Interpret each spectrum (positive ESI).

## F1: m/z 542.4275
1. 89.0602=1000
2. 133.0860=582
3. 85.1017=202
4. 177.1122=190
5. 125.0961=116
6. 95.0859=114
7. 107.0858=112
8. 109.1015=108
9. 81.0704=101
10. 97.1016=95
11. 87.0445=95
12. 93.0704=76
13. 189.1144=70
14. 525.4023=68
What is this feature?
C27H60NO9+; most likely C27H56O9 as [M+NH4]+. No structure assigned. Class: Organooxygen compounds. Elutes at 324 s.
Ranked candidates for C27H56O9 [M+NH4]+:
  CCCCCCCCCCCOCCOCCOCCOCCOCCOCCOCCOCCO (0.52)
  none of these (0.48)
Annotated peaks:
  81.0704: C6H9+
  85.1017: C6H13+
  87.0445: C4H7O2+
  89.0602: C4H9O2+
  93.0704: C7H9+
  95.0859: C7H11+
  97.1016: C7H13+
  107.0858: C8H11+
  109.1015: C8H13+
  133.0860: C6H13O3+
  177.1122: C8H17O4+

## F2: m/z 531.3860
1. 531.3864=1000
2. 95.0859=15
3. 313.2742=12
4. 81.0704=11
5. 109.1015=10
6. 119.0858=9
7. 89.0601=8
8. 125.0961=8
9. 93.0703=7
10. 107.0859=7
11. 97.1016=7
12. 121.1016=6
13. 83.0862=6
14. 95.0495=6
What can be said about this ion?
C27H56NaO8+; most likely C27H56O8 as [M+Na]+. No structure assigned. Class: Organooxygen compounds. This ion alone may not settle the call. Elutes at 340 s.
Annotated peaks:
  81.0704: C6H9+
  83.0862: C6H11+
  93.0703: C7H9+
  95.0495: C6H7O+
  95.0859: C7H11+
  97.1016: C7H13+
  107.0859: C8H11+
  109.1015: C8H13+
  119.0858: C9H11+
  313.2742: C19H37O3+
  531.3864: C27H56NaO8+ precursor

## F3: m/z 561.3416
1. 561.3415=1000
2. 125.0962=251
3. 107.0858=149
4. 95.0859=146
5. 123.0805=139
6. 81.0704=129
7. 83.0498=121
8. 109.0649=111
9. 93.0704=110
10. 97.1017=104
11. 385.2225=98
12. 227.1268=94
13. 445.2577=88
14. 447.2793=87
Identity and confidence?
Formula only (level 4): ion C32H49O8+; adduct uncertain. Elutes at 275 s.
Annotated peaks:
  81.0704: C6H9+
  83.0498: C5H7O+
  93.0704: C7H9+
  95.0859: C7H11+
  97.1017: C7H13+
  107.0858: C8H11+
  109.0649: C7H9O+
  385.2225: C20H33O7+ loss of C12H16O
  445.2577: C26H37O6+ loss of C6H12O2
  561.3415: C32H49O8+ precursor

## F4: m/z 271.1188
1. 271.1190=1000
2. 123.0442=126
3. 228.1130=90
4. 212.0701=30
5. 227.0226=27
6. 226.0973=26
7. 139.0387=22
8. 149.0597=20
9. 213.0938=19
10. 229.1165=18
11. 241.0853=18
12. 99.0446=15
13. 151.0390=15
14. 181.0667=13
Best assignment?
Formula C14H14N4O2 ([M+H]+), rings plus double bonds: 10. No structure assigned. Elutes at 100 s.
Annotated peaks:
  99.0446: C5H7O2+ loss of C9H8N4
  123.0442: C7H7O2+ loss of C7H8N4
  149.0597: C9H9O2+ loss of C5H6N4
  212.0701: C13H10NO2+ loss of CH5N3
  226.0973: C13H12N3O+ loss of CH3NO
  228.1130: C13H14N3O+ loss of HNCO
  241.0853: C13H11N3O2+•
  271.1190: C14H15N4O2+ precursor

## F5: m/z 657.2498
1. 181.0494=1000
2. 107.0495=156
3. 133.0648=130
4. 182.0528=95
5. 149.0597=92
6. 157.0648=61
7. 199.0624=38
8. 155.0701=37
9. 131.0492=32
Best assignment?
Composition C34H41O13+; not identified further. Class: Tannins. Elutes at 204 s.
Annotated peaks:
  107.0495: C7H7O+
  133.0648: C9H9O+
  149.0597: C9H9O2+
  157.0648: C11H9O+
  181.0494: C9H9O4+

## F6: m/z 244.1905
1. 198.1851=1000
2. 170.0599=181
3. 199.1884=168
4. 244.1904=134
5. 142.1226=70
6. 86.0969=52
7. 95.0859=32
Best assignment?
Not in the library, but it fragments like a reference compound (CCC=CCCCNC(C(=O)O)C(C)C) offset by +30.0106 = +CH2O. Ion C13H26NO3+, neutral C13H25NO3. The scaffold is a hypothesis. Elutes at 167 s.
Annotated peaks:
  86.0969: C5H12N+ loss of C8H14O3
  95.0859: C7H11+ loss of C6H15NO3
  198.1851: C12H24NO+ loss of CH2O2
  244.1904: C13H26NO3+ precursor

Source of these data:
Listed for the study as a whole: Homo sapiens, environmental samples
Acquired on: Orbitrap (Q-Exactive)
Study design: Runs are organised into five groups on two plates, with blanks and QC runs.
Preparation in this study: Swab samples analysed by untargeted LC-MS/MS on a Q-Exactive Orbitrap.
Sample: material: swab
Accession: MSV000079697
